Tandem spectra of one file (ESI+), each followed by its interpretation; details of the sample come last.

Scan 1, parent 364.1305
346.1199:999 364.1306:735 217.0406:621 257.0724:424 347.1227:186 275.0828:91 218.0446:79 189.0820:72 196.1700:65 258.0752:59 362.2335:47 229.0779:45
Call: Likely formula C17H18FN3O5 ([M+H]+, ion C17H19FN3O5+). Elutes at 222 s.
Peak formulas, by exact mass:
364.1306 C17H19FN3O5+ precursor
346.1199 C17H17FN3O4+ (loss of H2O)
275.0828 C14H12FN2O3+ (loss of C3H7NO2)
257.0724 C14H10FN2O2+
217.0406 C11H6FN2O2+
189.0820 C11H10FN2+

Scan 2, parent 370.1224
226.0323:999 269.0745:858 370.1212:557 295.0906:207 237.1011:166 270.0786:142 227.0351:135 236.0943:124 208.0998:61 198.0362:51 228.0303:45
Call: Likely formula C19H19N3O3S ([M+H]+, ion C19H20N3O3S+). Class: Benzothiazepines. Elutes at 176 s.
Peak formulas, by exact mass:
370.1212 C19H20N3O3S+ precursor
295.0906 C17H15N2OS+ (loss of C2H5NO2)
269.0745 C15H13N2OS+
237.1011 C15H13N2O+
236.0943 C15H12N2O+•
226.0323 C13H8NOS+
198.0362 C12H8NS+
Chance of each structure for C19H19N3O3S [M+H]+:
O=C(O)CN1CCN(C2=Nc3ccc(O)cc3Sc3ccccc32)CC1 (in silico), p=20%
not listed, p=80%

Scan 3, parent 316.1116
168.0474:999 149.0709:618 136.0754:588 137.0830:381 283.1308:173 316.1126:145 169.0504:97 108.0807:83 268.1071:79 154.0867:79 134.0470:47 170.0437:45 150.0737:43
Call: Putatively Omeprazole 4-desmethylthioether (C16H17N3O2S, [M+H]+): c12ccc(OC)cc1nc(SCc1[nH]cc(C)c(=O)c1C)[nH]2. Compound class: Benzimidazoles. Elutes at 221 s.
Peak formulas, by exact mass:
316.1126 C16H18N3O2S+ precursor
283.1308 C16H17N3O2+•
268.1071 C15H14N3O2+ (loss of CH4S)
168.0474 C8H10NOS+ (*SCc1[nH]cc(C)c(=O)c1C)
149.0709 C8H9N2O+ (*c1nc2cc(OC)ccc2[nH]1)
137.0830 C8H11NO+•
136.0754 C8H10NO+ (*Cc1[nH]cc(C)c(=O)c1C)
108.0807 C7H10N+

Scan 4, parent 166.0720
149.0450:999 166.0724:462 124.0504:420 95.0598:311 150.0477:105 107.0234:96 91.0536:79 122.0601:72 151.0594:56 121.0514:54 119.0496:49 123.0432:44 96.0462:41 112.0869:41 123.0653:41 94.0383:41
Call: Likely formula C6H7N5O ([M+H]+, ion C6H8N5O+). Class: Imidazopyrimidines. Elutes at 19 s.
Peak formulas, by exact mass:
166.0724 C6H8N5O+ precursor
149.0450 C6H5N4O+ (loss of NH3)
124.0504 C5H6N3O+ (loss of CH2N2)
121.0514 C5H5N4+ (loss of CH3NO)
107.0234 C5H3N2O+ (loss of CH5N3)
95.0598 C5H7N2+ (loss of CHN3O)
Chance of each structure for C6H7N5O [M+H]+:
7-MeG, Cn1cnc2nc(N)nc(O)c21, p=37%
9-Methylguanine, Cn1cnc2c(O)nc(N)nc21, p=5%
not listed, p=58%

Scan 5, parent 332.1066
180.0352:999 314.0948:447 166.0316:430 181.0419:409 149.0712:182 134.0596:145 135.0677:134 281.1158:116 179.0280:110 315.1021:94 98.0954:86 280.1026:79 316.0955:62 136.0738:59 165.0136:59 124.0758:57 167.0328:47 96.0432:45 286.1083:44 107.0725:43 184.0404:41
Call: Likely formula C16H17N3O3S ([M+H]+, ion C16H18N3O3S+). Class: Benzimidazoles. Elutes at 197 s.
Peak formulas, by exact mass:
314.0948 C16H16N3O2S+ (loss of H2O)
281.1158 C16H15N3O2+•
181.0419 C8H9N2OS+
180.0352 C8H8N2OS+•
166.0316 C8H8NOS+
149.0712 C8H9N2O+
135.0677 C8H9NO+•
134.0596 C8H8NO+
124.0758 C7H10NO+
98.0954 C6H12N+
96.0432 C5H6NO+
Chance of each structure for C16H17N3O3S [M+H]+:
COc1ccc2nc(SCc3[nH]cc(C)c(=O)c3CO)[nH]c2c1 (in silico), p=16%
COc1ccc2nc(S(=O)Cc3[nH]cc(C)c(=O)c3C)[nH]c2c1, p=5%
not listed, p=79%

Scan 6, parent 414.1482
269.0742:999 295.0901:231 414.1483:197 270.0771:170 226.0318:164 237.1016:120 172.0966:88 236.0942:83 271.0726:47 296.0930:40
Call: Likely formula C21H23N3O4S ([M+H]+, ion C21H24N3O4S+). Class: Benzothiazepines. Elutes at 187 s.
Peak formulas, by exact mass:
414.1483 C21H24N3O4S+ precursor
295.0901 C17H15N2OS+
269.0742 C15H13N2OS+
237.1016 C15H13N2O+
236.0942 C9H18NO4S+
226.0318 C13H8NOS+
172.0966 C8H14NO3+
Chance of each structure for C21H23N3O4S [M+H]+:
O=C(O)COCCN1CCN(C2=Nc3ccc(O)cc3Sc3ccccc32)CC1 (in silico), p=17%
not listed, p=83%

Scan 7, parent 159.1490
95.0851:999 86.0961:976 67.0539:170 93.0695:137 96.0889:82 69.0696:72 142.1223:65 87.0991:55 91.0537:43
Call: Likely formula C8H18N2O ([M+H]+, ion C8H19N2O+). Elutes at 20 s.
Peak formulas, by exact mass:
142.1223 C8H16NO+ (loss of NH3)
95.0851 C7H11+ (loss of CH8N2O)
86.0961 C5H12N+ (loss of C3H7NO)
69.0696 C5H9+ (loss of C3H10N2O)
67.0539 C5H7+ (loss of C3H12N2O)

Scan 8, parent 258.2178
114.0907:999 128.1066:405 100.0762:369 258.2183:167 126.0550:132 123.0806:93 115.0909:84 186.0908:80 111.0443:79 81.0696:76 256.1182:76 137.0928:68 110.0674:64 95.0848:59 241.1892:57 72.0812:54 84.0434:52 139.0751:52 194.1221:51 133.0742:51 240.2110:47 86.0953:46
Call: Likely formula C13H27N3O2 ([M+H]+, ion C13H28N3O2+). Elutes at 37 s.
Peak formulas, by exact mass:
258.2183 C13H28N3O2+ precursor
139.0751 C8H11O2+
128.1066 C7H14NO+
126.0550 C6H8NO2+
114.0907 C6H12NO+
111.0443 C6H7O2+
100.0762 C5H10NO+
95.0848 C7H11+
86.0953 C5H12N+
84.0434 C4H6NO+
81.0696 C6H9+
72.0812 C4H10N+

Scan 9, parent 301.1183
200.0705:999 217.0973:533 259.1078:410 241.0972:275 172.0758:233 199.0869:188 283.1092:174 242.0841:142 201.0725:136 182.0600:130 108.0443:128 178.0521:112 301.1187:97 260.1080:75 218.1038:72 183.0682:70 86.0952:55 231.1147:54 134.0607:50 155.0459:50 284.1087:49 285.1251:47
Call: Likely formula C16H16N2O4 ([M+H]+, ion C16H17N2O4+). Elutes at 176 s.
Peak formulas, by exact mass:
301.1187 C16H17N2O4+ precursor
259.1078 C14H15N2O3+ (loss of C2H2O)
241.0972 C14H13N2O2+ (loss of C2H4O2)
217.0973 C12H13N2O2+ (loss of C4H4O2)
200.0705 C12H10NO2+
199.0869 C12H11N2O+
182.0600 C12H8NO+
172.0758 C11H10NO+
134.0607 C8H8NO+
108.0443 C6H6NO+
Chance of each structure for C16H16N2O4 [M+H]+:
CC(=O)Nc1ccc(O)c(-c2cc(NC(C)=O)ccc2O)c1, p=50%
CC(=O)Nc1cc(-c2ccc(O)c(NC(C)=O)c2)ccc1O, p=10%
CC(=O)c1ccc(O)c(-c2cc(C(C)=O)c(N)c(N)c2O)c1, p=4%
not listed, p=36%

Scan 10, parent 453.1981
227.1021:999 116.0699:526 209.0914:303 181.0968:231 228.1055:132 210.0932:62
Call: Ion formula C20H29N4O8+; adduct and structure open. Elutes at 35 s.
Peak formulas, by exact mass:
227.1021 C10H15N2O4+
181.0968 C9H13N2O2+
116.0699 C5H10NO2+

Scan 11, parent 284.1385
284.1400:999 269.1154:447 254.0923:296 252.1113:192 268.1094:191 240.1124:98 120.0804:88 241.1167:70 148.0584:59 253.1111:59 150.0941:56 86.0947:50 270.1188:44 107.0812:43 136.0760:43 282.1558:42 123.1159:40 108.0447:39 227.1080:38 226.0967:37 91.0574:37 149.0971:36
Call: Likely formula C16H17N3O2 ([M+H]+, ion C16H18N3O2+). Elutes at 193 s.
Peak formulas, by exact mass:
284.1400 C16H18N3O2+ precursor
269.1154 C15H15N3O2+•
254.0923 C14H12N3O2+ (loss of C2H6)
252.1113 C15H14N3O+ (loss of CH4O)
240.1124 C14H14N3O+ (loss of C2H4O)
226.0967 C13H12N3O+ (loss of C3H6O)
136.0760 C8H10NO+
120.0804 C8H10N+
108.0447 C6H6NO+
107.0812 C3H11N2O2+
Chance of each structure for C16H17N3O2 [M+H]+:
COc1c(C)cnc(Cc2nc3ccc(O)cc3[nH]2)c1C (in silico), p=20%
COc1ccc2nc(Cc3[nH]cc(C)c(=O)c3C)[nH]c2c1, p=6%
not listed, p=74%

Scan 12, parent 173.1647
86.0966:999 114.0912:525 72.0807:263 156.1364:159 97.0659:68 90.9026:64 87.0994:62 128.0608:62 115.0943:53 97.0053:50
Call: Likely formula C9H20N2O ([M+H]+, ion C9H21N2O+). Elutes at 28 s.
Peak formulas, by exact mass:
114.0912 C6H12NO+ (loss of C3H9N)
86.0966 C5H12N+ (loss of C4H9NO)
72.0807 C4H10N+

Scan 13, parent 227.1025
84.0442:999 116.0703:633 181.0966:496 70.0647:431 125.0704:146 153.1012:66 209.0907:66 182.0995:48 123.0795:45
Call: Putatively PyroGlu-Pro (C10H14N2O4, [M+H]+): O=C1CCC(C(=O)N2CCCC2C(=O)O)N1. Belongs to Carboxylic acids and derivatives. Elutes at 33 s.
Peak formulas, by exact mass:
181.0966 C9H13N2O2+ (loss of CH2O2)
125.0704 C6H9N2O+
116.0703 C5H10NO2+
84.0442 C4H6NO+ (*C1CCC(=O)N1)
70.0647 C4H8N+ pyrrolinium (proline/pyrrolidine immonium)

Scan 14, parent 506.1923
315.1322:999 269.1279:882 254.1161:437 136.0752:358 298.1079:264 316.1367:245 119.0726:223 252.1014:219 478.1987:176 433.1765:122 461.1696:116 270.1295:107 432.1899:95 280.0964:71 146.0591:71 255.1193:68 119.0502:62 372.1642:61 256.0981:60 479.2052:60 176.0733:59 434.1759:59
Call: Likely formula C27H27N3O7 ([M+H]+, ion C27H28N3O7+). Class: Carboxylic acids and derivatives. Elutes at 196 s.
Peak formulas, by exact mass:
461.1696 C26H25N2O6+ (loss of CH3NO)
433.1765 C25H25N2O5+ (loss of C2H3NO2)
432.1899 C25H26N3O4+ (loss of C2H2O3)
315.1322 C17H19N2O4+
298.1079 C17H16NO4+
280.0964 C17H14NO3+
269.1279 C16H17N2O2+
254.1161 C16H16NO2+
252.1014 C16H14NO2+
146.0591 C9H8NO+
136.0752 C8H10NO+
119.0726 C8H9N+•
Chance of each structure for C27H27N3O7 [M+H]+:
NC1Cc2ccc(O)c(c2)Oc2ccc(cc2)CC(C(=O)O)NC(=O)C(Cc2ccc(O)cc2)NC1=O (in silico), p=14%
NC1Cc2ccc(cc2)Oc2cc(ccc2O)CC(C(=O)O)N=C(O)C(Cc2ccc(O)cc2)N=C1O (in silico), p=3%
not listed, p=83%

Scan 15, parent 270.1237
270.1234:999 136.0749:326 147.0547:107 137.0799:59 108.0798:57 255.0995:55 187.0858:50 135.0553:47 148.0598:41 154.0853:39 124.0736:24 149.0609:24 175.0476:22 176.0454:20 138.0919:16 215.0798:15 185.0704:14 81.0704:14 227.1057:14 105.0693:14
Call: Likely formula C15H15N3O2 ([M+H]+, ion C15H16N3O2+). Class: Benzimidazoles. Elutes at 206 s.
Peak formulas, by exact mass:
270.1234 C15H16N3O2+ precursor
255.0995 C14H13N3O2+•
187.0858 C11H11N2O+ (loss of C4H5NO)
185.0704 C11H9N2O+ (loss of C4H7NO)
176.0454 C8H6N3O2+ (loss of C7H10)
154.0853 C8H12NO2+
147.0547 C8H7N2O+
138.0919 C8H12NO+
136.0749 C8H10NO+
135.0553 C7H7N2O+
108.0798 C7H10N+
105.0693 C8H9+
81.0704 C6H9+
Chance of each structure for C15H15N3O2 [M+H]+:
Cc1c[nH]c(Cc2nc3ccc(O)cc3[nH]2)c(C)c1=O (in silico), p=19%
not listed, p=81%

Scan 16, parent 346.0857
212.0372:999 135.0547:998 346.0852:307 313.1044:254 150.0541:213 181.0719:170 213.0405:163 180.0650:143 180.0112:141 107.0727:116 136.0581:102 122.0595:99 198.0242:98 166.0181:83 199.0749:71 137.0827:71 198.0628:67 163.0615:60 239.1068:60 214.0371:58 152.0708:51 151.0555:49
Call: Likely formula C16H15N3O4S ([M+H]+, ion C16H16N3O4S+). Class: Benzimidazoles. Elutes at 169 s.
Peak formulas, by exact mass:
346.0852 C16H16N3O4S+ precursor
313.1044 C16H15N3O4+•
212.0372 C9H10NO3S+
199.0749 C13H11O2+
180.0650 C9H10NO3+
180.0112 C8H6NO2S+
152.0708 C8H10NO2+
150.0541 C8H8NO2+
135.0547 C7H7N2O+
122.0595 C7H8NO+
107.0727 C7H9N+•
Chance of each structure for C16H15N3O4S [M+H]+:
COc1c(C(=O)O)cnc(CSc2nc3ccc(O)cc3[nH]2)c1C (in silico), p=19%
not listed, p=81%

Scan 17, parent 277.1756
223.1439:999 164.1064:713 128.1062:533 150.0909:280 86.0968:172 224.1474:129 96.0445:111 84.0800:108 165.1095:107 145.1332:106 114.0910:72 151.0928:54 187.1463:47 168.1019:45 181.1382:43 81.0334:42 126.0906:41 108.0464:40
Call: Likely formula C12H24N2O5 ([M+H]+, ion C12H25N2O5+). Class: Organooxygen compounds. Elutes at 19 s.
Peak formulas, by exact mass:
223.1439 C12H19N2O2+ (loss of 3 H2O)
168.1019 C9H14NO2+
164.1064 C10H14NO+
150.0909 C9H12NO+
145.1332 C7H17N2O+
128.1062 C7H14NO+
126.0906 C7H12NO+
114.0910 C6H12NO+
96.0445 C5H6NO+
86.0968 C5H12N+
84.0800 C5H10N+
81.0334 C5H5O+
Chance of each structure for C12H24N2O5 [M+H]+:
CC(=O)NCCCCCNCC(=O)C(O)C(O)CO (in silico), p=15%
CC(=O)NCCCCCNCC1(O)OCC(O)C1O (in silico), p=5%
not listed, p=80%

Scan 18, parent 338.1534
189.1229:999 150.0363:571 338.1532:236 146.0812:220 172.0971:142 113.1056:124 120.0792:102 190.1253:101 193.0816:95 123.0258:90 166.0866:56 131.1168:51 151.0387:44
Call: Likely formula C16H23N3O3S ([M+H]+, ion C16H24N3O3S+). Elutes at 29 s.
Peak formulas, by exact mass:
338.1532 C16H24N3O3S+ precursor
189.1229 C8H17N2O3+
172.0971 C8H14NO3+
166.0866 C9H12NO2+
150.0363 C8H8NS+
146.0812 C6H12NO3+
131.1168 C6H15N2O+

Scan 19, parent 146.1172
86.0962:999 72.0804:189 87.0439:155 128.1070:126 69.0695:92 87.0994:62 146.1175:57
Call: Ion formula C7H16NO2+; adduct and structure open. Class: Carboxylic acids and derivatives. Elutes at 14 s.
Peak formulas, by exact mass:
146.1175 C7H16NO2+ precursor
128.1070 C7H14NO+ (loss of H2O)
87.0439 C4H7O2+ (loss of C3H9N)
86.0962 C5H12N+ (loss of C2H4O2)
72.0804 C4H10N+ (loss of C3H6O2)
69.0695 C5H9+ (loss of C2H7NO2)

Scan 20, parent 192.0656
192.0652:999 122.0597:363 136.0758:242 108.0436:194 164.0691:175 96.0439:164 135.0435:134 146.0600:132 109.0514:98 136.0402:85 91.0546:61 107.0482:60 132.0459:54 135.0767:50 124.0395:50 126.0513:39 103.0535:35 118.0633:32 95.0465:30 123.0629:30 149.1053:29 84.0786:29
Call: Likely formula C10H9NO3 ([M+H]+, ion C10H10NO3+). Elutes at 26 s.
Peak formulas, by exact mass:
192.0652 C10H10NO3+ precursor
146.0600 C9H8NO+ (loss of CH2O2)
136.0758 C8H10NO+ (loss of C2O2)
135.0435 C8H7O2+ (loss of C2H3NO)
124.0395 C6H6NO2+ (loss of C4H4O)
122.0597 C7H8NO+ (loss of C3H2O2)
109.0514 C6H7NO+•
108.0436 C6H6NO+ (loss of C4H4O2)
107.0482 C7H7O+ (loss of C3H3NO2)
103.0535 C8H7+ (loss of C2H3NO3)
96.0439 C5H6NO+ (loss of C5H4O2)
91.0546 C7H7+

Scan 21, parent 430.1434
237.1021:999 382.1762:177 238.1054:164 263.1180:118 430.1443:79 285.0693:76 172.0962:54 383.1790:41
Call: Likely formula C21H23N3O5S ([M+H]+, ion C21H24N3O5S+). Class: Benzothiazepines. Elutes at 204 s.
Peak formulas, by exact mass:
430.1443 C21H24N3O5S+ precursor
382.1762 C21H24N3O4+ (loss of OS)
285.0693 C15H13N2O2S+
263.1180 C17H15N2O+
237.1021 C15H13N2O+
172.0962 C8H14NO3+
Chance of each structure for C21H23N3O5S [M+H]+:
O=C(O)COCCN1CCN(C2=Nc3ccc(O)cc3S(=O)c3ccccc32)CC1 (in silico), p=20%
not listed, p=80%

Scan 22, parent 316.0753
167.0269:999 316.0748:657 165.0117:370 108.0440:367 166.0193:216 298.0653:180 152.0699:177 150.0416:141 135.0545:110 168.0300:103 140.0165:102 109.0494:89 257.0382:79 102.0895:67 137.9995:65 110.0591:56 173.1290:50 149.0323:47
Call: Likely formula C15H13N3O3S ([M+H]+, ion C15H14N3O3S+). Elutes at 171 s.
Peak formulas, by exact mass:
316.0748 C15H14N3O3S+ precursor
298.0653 C15H12N3O2S+ (loss of H2O)
257.0382 C13H9N2O2S+ (loss of C2H5NO)
167.0269 C7H7N2OS+
166.0193 C7H6N2OS+•
165.0117 C7H5N2OS+
152.0699 C8H10NO2+
150.0416 C7H6N2O2+•
140.0165 C6H6NOS+
135.0545 C7H7N2O+
110.0591 C6H8NO+
108.0440 C6H6NO+

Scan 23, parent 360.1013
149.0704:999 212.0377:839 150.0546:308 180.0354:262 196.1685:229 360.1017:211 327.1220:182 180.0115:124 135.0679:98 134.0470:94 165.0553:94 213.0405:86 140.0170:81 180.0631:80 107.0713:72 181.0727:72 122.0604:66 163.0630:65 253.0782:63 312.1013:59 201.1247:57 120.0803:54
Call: Level 3: C17H17N3O4S | [M+H]+ | Omeprazole sulfide 5-carboxylic acid or isomer | COc1ccc2[nH]c(SCc3ncc(C(=O)O)c(OC)c3C)nc2c1. Elutes at 219 s.
Peak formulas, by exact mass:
360.1017 C17H18N3O4S+ precursor
327.1220 C17H17N3O4+•
212.0377 C9H10NO3S+
180.0354 C8H8N2OS+•
150.0546 C8H8NO2+
149.0704 C8H9N2O+
122.0604 C7H8NO+

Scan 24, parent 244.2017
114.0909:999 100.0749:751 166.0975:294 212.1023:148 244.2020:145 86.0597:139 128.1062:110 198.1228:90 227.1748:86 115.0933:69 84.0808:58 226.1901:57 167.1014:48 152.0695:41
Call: Ion formula C12H26N3O2+; adduct and structure open. Elutes at 24 s.
Peak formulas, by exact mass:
244.2020 C12H26N3O2+ precursor
227.1748 C12H23N2O2+ (loss of NH3)
226.1901 C12H24N3O+ (loss of H2O)
128.1062 C7H14NO+
114.0909 C6H12NO+
100.0749 C5H10NO+
86.0597 C4H8NO+
84.0808 C5H10N+

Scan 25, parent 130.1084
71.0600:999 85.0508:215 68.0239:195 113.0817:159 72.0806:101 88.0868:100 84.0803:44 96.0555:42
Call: Likely formula C4H11N5 ([M+H]+, ion C4H12N5+). Class: Organonitrogen compounds. Elutes at 14 s.
Peak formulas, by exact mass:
113.0817 C4H9N4+ (loss of NH3)
88.0868 C3H10N3+ (loss of CH2N2)
71.0600 C3H7N2+ (loss of CH5N3)

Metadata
Species named by the depositors: Homo sapiens
Acquired on: maXis
Method: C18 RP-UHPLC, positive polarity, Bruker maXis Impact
Extract: ethanol
Dataset: CIAO C18-LC-MS/MS Positive Polarity
